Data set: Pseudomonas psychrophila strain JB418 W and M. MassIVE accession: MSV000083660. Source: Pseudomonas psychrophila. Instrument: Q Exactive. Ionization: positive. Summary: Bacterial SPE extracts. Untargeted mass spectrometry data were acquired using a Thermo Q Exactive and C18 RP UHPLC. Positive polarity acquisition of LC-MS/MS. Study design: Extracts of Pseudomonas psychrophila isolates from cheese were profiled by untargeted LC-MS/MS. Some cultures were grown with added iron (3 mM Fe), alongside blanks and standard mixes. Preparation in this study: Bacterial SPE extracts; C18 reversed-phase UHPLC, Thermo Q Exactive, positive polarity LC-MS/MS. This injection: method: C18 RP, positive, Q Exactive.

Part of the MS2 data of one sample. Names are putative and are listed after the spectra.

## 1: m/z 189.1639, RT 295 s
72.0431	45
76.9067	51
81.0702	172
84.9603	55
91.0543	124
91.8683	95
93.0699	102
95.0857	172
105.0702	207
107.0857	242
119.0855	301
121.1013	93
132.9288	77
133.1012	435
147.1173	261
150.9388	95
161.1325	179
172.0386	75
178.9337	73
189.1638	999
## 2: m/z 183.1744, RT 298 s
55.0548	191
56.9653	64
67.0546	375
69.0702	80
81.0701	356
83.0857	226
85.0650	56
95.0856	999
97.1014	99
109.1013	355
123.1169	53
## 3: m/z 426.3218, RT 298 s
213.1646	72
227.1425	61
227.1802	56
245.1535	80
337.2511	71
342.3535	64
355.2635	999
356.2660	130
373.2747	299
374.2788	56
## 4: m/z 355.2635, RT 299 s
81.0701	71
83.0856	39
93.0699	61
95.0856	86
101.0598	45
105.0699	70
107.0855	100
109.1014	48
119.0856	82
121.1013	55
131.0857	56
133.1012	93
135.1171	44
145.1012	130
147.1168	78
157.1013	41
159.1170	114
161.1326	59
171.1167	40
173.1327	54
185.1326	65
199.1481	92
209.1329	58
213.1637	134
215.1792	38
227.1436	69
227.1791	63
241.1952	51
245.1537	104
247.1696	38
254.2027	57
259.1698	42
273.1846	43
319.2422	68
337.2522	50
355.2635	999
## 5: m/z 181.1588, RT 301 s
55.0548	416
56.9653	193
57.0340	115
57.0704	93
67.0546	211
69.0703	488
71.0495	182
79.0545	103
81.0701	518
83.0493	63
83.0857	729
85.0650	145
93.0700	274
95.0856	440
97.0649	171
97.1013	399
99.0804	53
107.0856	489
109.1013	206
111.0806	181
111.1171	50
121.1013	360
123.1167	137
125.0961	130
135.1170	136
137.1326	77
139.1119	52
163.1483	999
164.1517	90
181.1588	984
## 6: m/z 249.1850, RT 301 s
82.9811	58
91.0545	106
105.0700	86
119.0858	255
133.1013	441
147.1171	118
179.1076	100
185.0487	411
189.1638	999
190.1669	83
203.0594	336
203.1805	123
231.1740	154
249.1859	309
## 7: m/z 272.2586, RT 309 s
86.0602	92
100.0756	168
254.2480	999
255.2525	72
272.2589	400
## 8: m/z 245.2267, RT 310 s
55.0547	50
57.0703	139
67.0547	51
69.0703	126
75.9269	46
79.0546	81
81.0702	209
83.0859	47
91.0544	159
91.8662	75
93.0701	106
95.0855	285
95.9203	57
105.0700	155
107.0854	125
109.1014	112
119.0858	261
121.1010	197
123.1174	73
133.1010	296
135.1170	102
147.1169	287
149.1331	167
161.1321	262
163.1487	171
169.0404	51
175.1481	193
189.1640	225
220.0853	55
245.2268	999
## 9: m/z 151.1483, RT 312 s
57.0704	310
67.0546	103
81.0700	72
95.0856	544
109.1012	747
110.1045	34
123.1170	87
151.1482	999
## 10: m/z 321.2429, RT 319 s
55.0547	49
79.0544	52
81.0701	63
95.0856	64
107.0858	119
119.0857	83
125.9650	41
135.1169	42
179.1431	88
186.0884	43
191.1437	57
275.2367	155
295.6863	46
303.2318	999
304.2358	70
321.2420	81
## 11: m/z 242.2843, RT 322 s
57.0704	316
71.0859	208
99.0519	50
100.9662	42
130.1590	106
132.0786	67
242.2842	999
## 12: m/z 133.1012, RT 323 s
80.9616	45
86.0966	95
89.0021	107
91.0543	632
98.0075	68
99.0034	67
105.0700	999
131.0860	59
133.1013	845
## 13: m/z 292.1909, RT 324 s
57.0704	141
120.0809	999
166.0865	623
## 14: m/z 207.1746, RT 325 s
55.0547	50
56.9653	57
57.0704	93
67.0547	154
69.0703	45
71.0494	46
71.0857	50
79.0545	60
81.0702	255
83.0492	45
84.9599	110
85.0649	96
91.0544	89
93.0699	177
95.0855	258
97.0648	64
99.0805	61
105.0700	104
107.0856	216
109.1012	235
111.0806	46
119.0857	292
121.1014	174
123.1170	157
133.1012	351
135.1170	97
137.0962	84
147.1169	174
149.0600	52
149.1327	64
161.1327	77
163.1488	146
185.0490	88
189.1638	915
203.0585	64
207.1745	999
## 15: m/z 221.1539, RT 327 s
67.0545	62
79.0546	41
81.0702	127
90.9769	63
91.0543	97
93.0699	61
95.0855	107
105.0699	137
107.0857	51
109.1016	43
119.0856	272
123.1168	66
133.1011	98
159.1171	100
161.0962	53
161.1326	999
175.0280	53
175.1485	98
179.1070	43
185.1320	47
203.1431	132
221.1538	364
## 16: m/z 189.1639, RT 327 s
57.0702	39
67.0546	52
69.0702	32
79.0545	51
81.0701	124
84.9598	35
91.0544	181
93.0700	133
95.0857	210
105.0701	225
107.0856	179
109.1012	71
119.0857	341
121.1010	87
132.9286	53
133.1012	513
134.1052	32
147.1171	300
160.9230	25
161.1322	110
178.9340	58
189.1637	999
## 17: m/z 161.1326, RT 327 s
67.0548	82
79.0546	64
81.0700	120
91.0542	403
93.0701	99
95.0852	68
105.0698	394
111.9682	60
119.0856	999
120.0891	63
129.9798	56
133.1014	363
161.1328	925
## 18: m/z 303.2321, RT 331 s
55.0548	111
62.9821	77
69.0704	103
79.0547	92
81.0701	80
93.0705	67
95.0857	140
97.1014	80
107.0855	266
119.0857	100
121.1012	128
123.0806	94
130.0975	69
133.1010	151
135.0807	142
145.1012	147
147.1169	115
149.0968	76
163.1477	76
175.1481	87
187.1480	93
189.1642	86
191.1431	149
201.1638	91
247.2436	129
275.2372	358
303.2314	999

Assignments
1 (189.1639): The ion is C14H21+.
Peaks: 81.0702 = C6H9+ loss of C8H12 | 91.0543 = C7H7+ loss of C7H14 | 93.0699 = C7H9+ loss of C7H12 | 95.0857 = C7H11+ loss of C7H10 | 105.0702 = C8H9+ loss of C6H12 | 107.0857 = C8H11+ loss of C6H10 | 119.0855 = C9H11+ loss of C5H10 | 121.1013 = C9H13+ loss of C5H8 | 133.1012 = C10H13+ loss of C4H8 | 147.1173 = C11H15+ loss of C3H6 | 161.1325 = C12H17+ loss of C2H4 | 189.1638 = C14H21+ (precursor)
2 (183.1744): Ion C12H23O+, likely [M+H]+ of C12H22O; structure open.
Peaks: 55.0548 = C4H7+ loss of C8H16O | 67.0546 = C5H7+ loss of C7H16O | 69.0702 = C5H9+ loss of C7H14O | 81.0701 = C6H9+ loss of C6H14O | 83.0857 = C6H11+ loss of C6H12O | 85.0650 = C5H9O+ loss of C7H14 | 95.0856 = C7H11+ loss of C5H12O | 97.1014 = C7H13+ loss of C5H10O | 109.1013 = C8H13+ loss of C4H10O | 123.1169 = C9H15+ loss of C3H8O
3 (426.3218): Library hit: cholic acid; C24H40O5; [M+NH4]+; CC(CCC(=O)O)C1CCC2C3C(O)CC4CC(O)CCC4(C)C3CC(O)C12C. Class: Steroids and steroid derivatives.
Peaks: 213.1646 = C16H21+ | 227.1425 = C16H19O+ loss of C8H25NO4 | 227.1802 = C17H23+ loss of C7H21NO5 | 355.2635 = C24H35O2+ loss of H9NO3 | 373.2747 = C24H37O3+ loss of 2 H2O + NH3
4 (355.2635): The ion is C24H35O2+. Class: Steroids and steroid derivatives. Co-elutes with 3, which gives this ion as a fragment: possibly formed in the source.
Peaks: 81.0701 = C6H9+ | 83.0856 = C6H11+ | 93.0699 = C7H9+ | 95.0856 = C7H11+ | 101.0598 = C5H9O2+ | 105.0699 = C8H9+ | 107.0855 = C8H11+ | 109.1014 = C8H13+ | 119.0856 = C9H11+ | 121.1013 = C9H13+ | 131.0857 = C10H11+ | 133.1012 = C10H13+ | 135.1171 = C10H15+ | 145.1012 = C11H13+ | 147.1168 = C11H15+ | 157.1013 = C12H13+ loss of C12H22O2 | 159.1170 = C12H15+ loss of C12H20O2 | 161.1326 = C12H17+ loss of C12H18O2 | 171.1167 = C13H15+ loss of C11H20O2 | 173.1327 = C13H17+ loss of C11H18O2 | 185.1326 = C14H17+ loss of C10H18O2 | 199.1481 = C15H19+ loss of C9H16O2 | 209.1329 = C16H17+ loss of C8H18O2 | 213.1637 = C16H21+ loss of C8H14O2 | 215.1792 = C16H23+ loss of C8H12O2 | 227.1436 = C16H19O+ loss of C8H16O | 227.1791 = C17H23+ loss of C7H12O2 | 241.1952 = C18H25+ loss of C6H10O2 | 245.1537 = C16H21O2+ loss of C8H14 | 247.1696 = C16H23O2+ loss of C8H12 | 254.2027 = C19H26+• | 259.1698 = C17H23O2+ loss of C7H12 | 273.1846 = C18H25O2+ loss of C6H10 | 319.2422 = C24H31+ loss of 2 H2O | 337.2522 = C24H33O+ loss of H2O | 355.2635 = C24H35O2+ (precursor)
5 (181.1588): The ion is C12H21O+.
Peaks: 55.0548 = C4H7+ loss of C8H14O | 57.0340 = C3H5O+ loss of C9H16 | 57.0704 = C4H9+ loss of C8H12O | 67.0546 = C5H7+ loss of C7H14O | 69.0703 = C5H9+ loss of C7H12O | 71.0495 = C4H7O+ loss of C8H14 | 79.0545 = C6H7+ loss of C6H14O | 81.0701 = C6H9+ loss of C6H12O | 83.0493 = C5H7O+ loss of C7H14 | 83.0857 = C6H11+ loss of C6H10O | 85.0650 = C5H9O+ loss of C7H12 | 93.0700 = C7H9+ loss of C5H12O | 95.0856 = C7H11+ loss of C5H10O | 97.0649 = C6H9O+ loss of C6H12 | 97.1013 = C7H13+ loss of C5H8O | 99.0804 = C6H11O+ loss of C6H10 | 107.0856 = C8H11+ loss of C4H10O | 109.1013 = C8H13+ loss of C4H8O | 111.0806 = C7H11O+ loss of C5H10 | 111.1171 = C8H15+ loss of C4H6O | 121.1013 = C9H13+ loss of C3H8O | 123.1167 = C9H15+ loss of C3H6O | 125.0961 = C8H13O+ loss of C4H8 | 135.1170 = C10H15+ loss of C2H6O | 137.1326 = C10H17+ loss of C2H4O | 139.1119 = C9H15O+ loss of C3H6 | 163.1483 = C12H19+ loss of H2O | 181.1588 = C12H21O+ (precursor)
6 (249.1850): The ion is C16H25O2+.
Ranked candidates for C16H24O2 [M+H]+: CC1(C)CCCC2(C)C3CC(=O)OCC3=CCC12, p=0.19 | CC1(C)CCCC2(C)C1=CCC1(C)OC(=O)CC12, p=0.16 | CC1(C)CCCC23CC24CC(=O)OC4(C)CCC13, p=0.04 | C=C1C2CCC(CC(=O)O)C23CCC(C3)C1(C)C, p=0.03 | none of these, p=0.58
Peaks: 91.0545 = C7H7+ loss of C9H18O2 | 105.0700 = C8H9+ loss of C8H16O2 | 119.0858 = C9H11+ loss of C7H14O2 | 133.1013 = C10H13+ loss of C6H12O2 | 147.1171 = C11H15+ loss of C5H10O2 | 179.1076 = C11H15O2+ loss of C5H10 | 189.1638 = C14H21+ loss of C2H4O2 | 203.1805 = C15H23+ loss of CH2O2 | 231.1740 = C16H23O+ loss of H2O | 249.1859 = C16H25O2+ (precursor)
7 (272.2586): Ion C16H34NO2+, likely [M+H]+ of C16H33NO2; structure open.
Ranked candidates for C16H33NO2 [M+H]+: CCCCCCCCCCCCN1CCOC(O)C1 (in silico), p=0.11 | none of these, p=0.89
Peaks: 86.0602 = C4H8NO+ loss of C12H26O | 100.0756 = C5H10NO+ loss of C11H24O | 254.2480 = C16H32NO+ loss of H2O | 272.2589 = C16H34NO2+ (precursor)
8 (245.2267): The ion is C18H29+.
Peaks: 55.0547 = C4H7+ loss of C14H22 | 57.0703 = C4H9+ loss of C14H20 | 67.0547 = C5H7+ loss of C13H22 | 69.0703 = C5H9+ loss of C13H20 | 79.0546 = C6H7+ loss of C12H22 | 81.0702 = C6H9+ loss of C12H20 | 83.0859 = C6H11+ loss of C12H18 | 91.0544 = C7H7+ loss of C11H22 | 93.0701 = C7H9+ loss of C11H20 | 95.0855 = C7H11+ loss of C11H18 | 105.0700 = C8H9+ loss of C10H20 | 107.0854 = C8H11+ loss of C10H18 | 109.1014 = C8H13+ loss of C10H16 | 119.0858 = C9H11+ loss of C9H18 | 121.1010 = C9H13+ loss of C9H16 | 123.1174 = C9H15+ loss of C9H14 | 133.1010 = C10H13+ loss of C8H16 | 135.1170 = C10H15+ loss of C8H14 | 147.1169 = C11H15+ loss of C7H14 | 149.1331 = C11H17+ loss of C7H12 | 161.1321 = C12H17+ loss of C6H12 | 163.1487 = C12H19+ loss of C6H10 | 175.1481 = C13H19+ loss of C5H10 | 189.1640 = C14H21+ loss of C4H8 | 245.2268 = C18H29+ (precursor)
9 (151.1483): The ion is C11H19+.
Peaks: 57.0704 = C4H9+ loss of C7H10 | 67.0546 = C5H7+ loss of C6H12 | 81.0700 = C6H9+ loss of C5H10 | 95.0856 = C7H11+ loss of C4H8 | 109.1012 = C8H13+ loss of C3H6 | 123.1170 = C9H15+ loss of C2H4 | 151.1482 = C11H19+ (precursor)
10 (321.2429): Ion C20H33O3+, likely [M+H]+ of C20H32O3; structure open.
Peaks: 55.0547 = C4H7+ | 79.0544 = C6H7+ | 81.0701 = C6H9+ | 95.0856 = C7H11+ | 107.0858 = C8H11+ | 119.0857 = C9H11+ | 135.1169 = C10H15+ loss of C10H18O3 | 179.1431 = C12H19O+ loss of C8H14O2 | 191.1437 = C13H19O+ loss of C7H14O2 | 275.2367 = C19H31O+ loss of CH2O2 | 303.2318 = C20H31O2+ loss of H2O | 321.2420 = C20H33O3+ (precursor)
11 (242.2843): The ion is C16H36N+. Class: Organonitrogen compounds.
Peaks: 57.0704 = C4H9+ loss of C12H27N | 71.0859 = C5H11+ loss of C11H25N | 130.1590 = C8H20N+ loss of C8H16 | 242.2842 = C16H36N+ (precursor)
12 (133.1012): The ion is C10H13+.
Peaks: 91.0543 = C7H7+ loss of C3H6 | 105.0700 = C8H9+ loss of C2H4 | 133.1013 = C10H13+ (precursor)
13 (292.1909): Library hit: Phe-C8:0; C17H25NO3; [M+H]+; CCCCCCCC(=O)NC(Cc1ccccc1)C(=O)O.
Peaks: 57.0704 = C4H9+ from *CCCC | 120.0809 = C8H10N+ phenylalanine immonium | 166.0865 = C9H12NO2+ from *NC(Cc1ccccc1)C(=O)O
14 (207.1746): The ion is C14H23O+.
Peaks: 55.0547 = C4H7+ loss of C10H16O | 57.0704 = C4H9+ loss of C10H14O | 67.0547 = C5H7+ loss of C9H16O | 69.0703 = C5H9+ loss of C9H14O | 71.0494 = C4H7O+ loss of C10H16 | 71.0857 = C5H11+ loss of C9H12O | 79.0545 = C6H7+ loss of C8H16O | 81.0702 = C6H9+ loss of C8H14O | 83.0492 = C5H7O+ loss of C9H16 | 85.0649 = C5H9O+ loss of C9H14 | 91.0544 = C7H7+ loss of C7H16O | 93.0699 = C7H9+ loss of C7H14O | 95.0855 = C7H11+ loss of C7H12O | 97.0648 = C6H9O+ loss of C8H14 | 99.0805 = C6H11O+ loss of C8H12 | 105.0700 = C8H9+ loss of C6H14O | 107.0856 = C8H11+ loss of C6H12O | 109.1012 = C8H13+ loss of C6H10O | 111.0806 = C7H11O+ loss of C7H12 | 119.0857 = C9H11+ loss of C5H12O | 121.1014 = C9H13+ loss of C5H10O | 123.1170 = C9H15+ loss of C5H8O | 133.1012 = C10H13+ loss of C4H10O | 135.1170 = C10H15+ loss of C4H8O | 137.0962 = C9H13O+ loss of C5H10 | 147.1169 = C11H15+ loss of C3H8O | 149.1327 = C11H17+ loss of C3H6O | 161.1327 = C12H17+ loss of C2H6O | 163.1488 = C12H19+ loss of C2H4O | 189.1638 = C14H21+ loss of H2O | 207.1745 = C14H23O+ (precursor)
15 (221.1539): Ion C14H21O2+, likely [M+H]+ of C14H20O2; structure open.
Peaks: 67.0545 = C5H7+ loss of C9H14O2 | 79.0546 = C6H7+ loss of C8H14O2 | 81.0702 = C6H9+ loss of C8H12O2 | 91.0543 = C7H7+ loss of C7H14O2 | 93.0699 = C7H9+ loss of C7H12O2 | 95.0855 = C7H11+ loss of C7H10O2 | 105.0699 = C8H9+ loss of C6H12O2 | 107.0857 = C8H11+ loss of C6H10O2 | 109.1016 = C8H13+ loss of C6H8O2 | 119.0856 = C9H11+ loss of C5H10O2 | 123.1168 = C9H15+ loss of C5H6O2 | 133.1011 = C10H13+ loss of C4H8O2 | 159.1171 = C12H15+ loss of C2H6O2 | 161.0962 = C11H13O+ loss of C3H8O | 161.1326 = C12H17+ loss of C2H4O2 | 175.1485 = C13H19+ loss of CH2O2 | 179.1070 = C11H15O2+ loss of C3H6 | 185.1320 = C14H17+ loss of 2 H2O | 203.1431 = C14H19O+ loss of H2O | 221.1538 = C14H21O2+ (precursor)
16 (189.1639): The ion is C14H21+.
Peaks: 57.0702 = C4H9+ loss of C10H12 | 67.0546 = C5H7+ loss of C9H14 | 69.0702 = C5H9+ loss of C9H12 | 79.0545 = C6H7+ loss of C8H14 | 81.0701 = C6H9+ loss of C8H12 | 91.0544 = C7H7+ loss of C7H14 | 93.0700 = C7H9+ loss of C7H12 | 95.0857 = C7H11+ loss of C7H10 | 105.0701 = C8H9+ loss of C6H12 | 107.0856 = C8H11+ loss of C6H10 | 109.1012 = C8H13+ loss of C6H8 | 119.0857 = C9H11+ loss of C5H10 | 121.1010 = C9H13+ loss of C5H8 | 133.1012 = C10H13+ loss of C4H8 | 147.1171 = C11H15+ loss of C3H6 | 161.1322 = C12H17+ loss of C2H4 | 189.1637 = C14H21+ (precursor)
17 (161.1326): The ion is C12H17+.
Peaks: 67.0548 = C5H7+ loss of C7H10 | 79.0546 = C6H7+ loss of C6H10 | 81.0700 = C6H9+ loss of C6H8 | 91.0542 = C7H7+ loss of C5H10 | 93.0701 = C7H9+ loss of C5H8 | 95.0852 = C7H11+ loss of C5H6 | 105.0698 = C8H9+ loss of C4H8 | 119.0856 = C9H11+ loss of C3H6 | 133.1014 = C10H13+ loss of C2H4 | 161.1328 = C12H17+ (precursor)
18 (303.2321): The ion is C20H31O2+.
Peaks: 55.0548 = C4H7+ | 69.0704 = C5H9+ | 79.0547 = C6H7+ | 81.0701 = C6H9+ | 93.0705 = C7H9+ | 95.0857 = C7H11+ | 97.1014 = C7H13+ | 107.0855 = C8H11+ loss of C12H20O2 | 119.0857 = C9H11+ loss of C11H20O2 | 121.1012 = C9H13+ loss of C11H18O2 | 123.0806 = C8H11O+ loss of C12H20O | 133.1010 = C10H13+ loss of C10H18O2 | 135.0807 = C9H11O+ loss of C11H20O | 145.1012 = C11H13+ loss of C9H18O2 | 147.1169 = C11H15+ loss of C9H16O2 | 149.0968 = C10H13O+ loss of C10H18O | 163.1477 = C12H19+ loss of C8H12O2 | 175.1481 = C13H19+ loss of C7H12O2 | 187.1480 = C14H19+ loss of C6H12O2 | 189.1642 = C14H21+ loss of C6H10O2 | 191.1431 = C13H19O+ loss of C7H12O | 201.1638 = C15H21+ loss of C5H10O2 | 275.2372 = C19H31O+ loss of CO | 303.2314 = C20H31O2+ (precursor)
